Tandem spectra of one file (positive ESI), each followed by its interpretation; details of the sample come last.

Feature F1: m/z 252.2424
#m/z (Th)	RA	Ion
98.0962	4
113.1069	2
138.1272	7	C9H16N+ (C6H14N2 lost)
140.1429	100	C9H18N+ (C6H12N2 lost)
153.1381	48	C9H17N2+ (C6H13N lost)
155.1537	5	C9H19N2+ (C6H11N lost)
180.1739	14	C12H22N+ (C3H8N2 lost)
195.1848	15	C12H23N2+ (C3H7N lost)
252.2427	21	C15H30N3+ (precursor)
Interpretation: C15H30N3+; most likely C15H29N3 as [M+H]+. No structure assigned. RT = 80.9 min

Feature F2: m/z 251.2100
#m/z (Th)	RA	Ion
98.0963	24	C6H12N+ (C9H15NO lost)
138.1273	4	C9H16N+ (C6H11NO lost)
139.1227	5	C8H15N2+ (C7H12O lost)
152.1067	5	C9H14NO+ (C6H13N lost)
153.1385	4	C9H17N2+ (C6H10O lost)
154.1223	22	C9H16NO+ (C6H11N lost)
179.1530	3	C11H19N2+ (C4H8O lost)
180.1379	3	C11H18NO+ (C4H9N lost)
191.1534	5	C12H19N2+ (C3H8O lost)
193.1693	3	C12H21N2+ (C3H6O lost)
194.1534	13	C12H20NO+ (C3H7N lost)
194.1735	3
241.9868	6
251.2116	100	C15H27N2O+ (precursor)
Interpretation: Best formula C15H26N2O as [M+H]+; not identified further. RT = 78.8 min

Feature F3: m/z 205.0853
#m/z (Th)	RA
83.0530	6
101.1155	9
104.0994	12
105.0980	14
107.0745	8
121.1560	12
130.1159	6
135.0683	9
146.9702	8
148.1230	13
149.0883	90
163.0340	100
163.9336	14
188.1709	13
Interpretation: Not annotated. RT = 89.0 min

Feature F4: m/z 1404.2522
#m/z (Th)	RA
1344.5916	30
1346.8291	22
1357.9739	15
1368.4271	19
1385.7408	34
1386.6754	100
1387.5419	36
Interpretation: Unknown. RT = 76.5 min

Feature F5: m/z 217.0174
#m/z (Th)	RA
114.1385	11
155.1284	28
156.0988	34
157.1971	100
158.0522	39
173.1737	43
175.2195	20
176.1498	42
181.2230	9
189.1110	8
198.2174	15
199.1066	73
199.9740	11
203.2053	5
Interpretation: No confident match or formula. RT = 85.2 min

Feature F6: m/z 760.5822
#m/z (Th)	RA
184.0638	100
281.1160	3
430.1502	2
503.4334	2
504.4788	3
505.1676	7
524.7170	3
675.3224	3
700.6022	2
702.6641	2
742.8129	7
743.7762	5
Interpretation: The ion is C42H83NO8P+. Class: Glycerophospholipids. RT = 89.1 min

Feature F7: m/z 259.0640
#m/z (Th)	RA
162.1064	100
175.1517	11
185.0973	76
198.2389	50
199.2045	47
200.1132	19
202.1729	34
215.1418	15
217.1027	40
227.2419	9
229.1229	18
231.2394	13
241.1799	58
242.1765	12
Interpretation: No annotation. RT = 86.3 min

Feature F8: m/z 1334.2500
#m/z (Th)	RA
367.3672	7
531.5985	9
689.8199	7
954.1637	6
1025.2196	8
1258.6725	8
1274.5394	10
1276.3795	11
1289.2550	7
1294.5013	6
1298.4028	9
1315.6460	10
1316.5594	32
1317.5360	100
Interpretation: Unknown. RT = 75.7 min

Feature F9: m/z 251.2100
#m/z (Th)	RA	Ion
98.0962	26	C6H12N+ (C9H15NO lost)
138.1272	5	C9H16N+ (C6H11NO lost)
139.1230	5	C8H15N2+ (C7H12O lost)
152.1064	5	C9H14NO+ (C6H13N lost)
153.1383	4	C9H17N2+ (C6H10O lost)
154.1221	19	C9H16NO+ (C6H11N lost)
169.1328	3	C9H17N2O+ (C6H10 lost)
180.1378	3	C11H18NO+ (C4H9N lost)
191.1533	5	C12H19N2+ (C3H8O lost)
193.1692	4	C12H21N2+ (C3H6O lost)
194.1533	13	C12H20NO+ (C3H7N lost)
194.1734	3
241.9866	6
251.2115	100	C15H27N2O+ (precursor)
Interpretation: Ion C15H27N2O+; neutral C15H26N2O, RDBE 4; structure open. RT = 80.0 min

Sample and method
Sample origin: Homo sapiens
MS platform: LTQ Orbitrap Velos
Material: primary human airway epithelial cells
Time: 24 h
Method: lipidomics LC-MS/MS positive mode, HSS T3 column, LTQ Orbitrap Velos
Treatment: icMERS-CoV infection
Title: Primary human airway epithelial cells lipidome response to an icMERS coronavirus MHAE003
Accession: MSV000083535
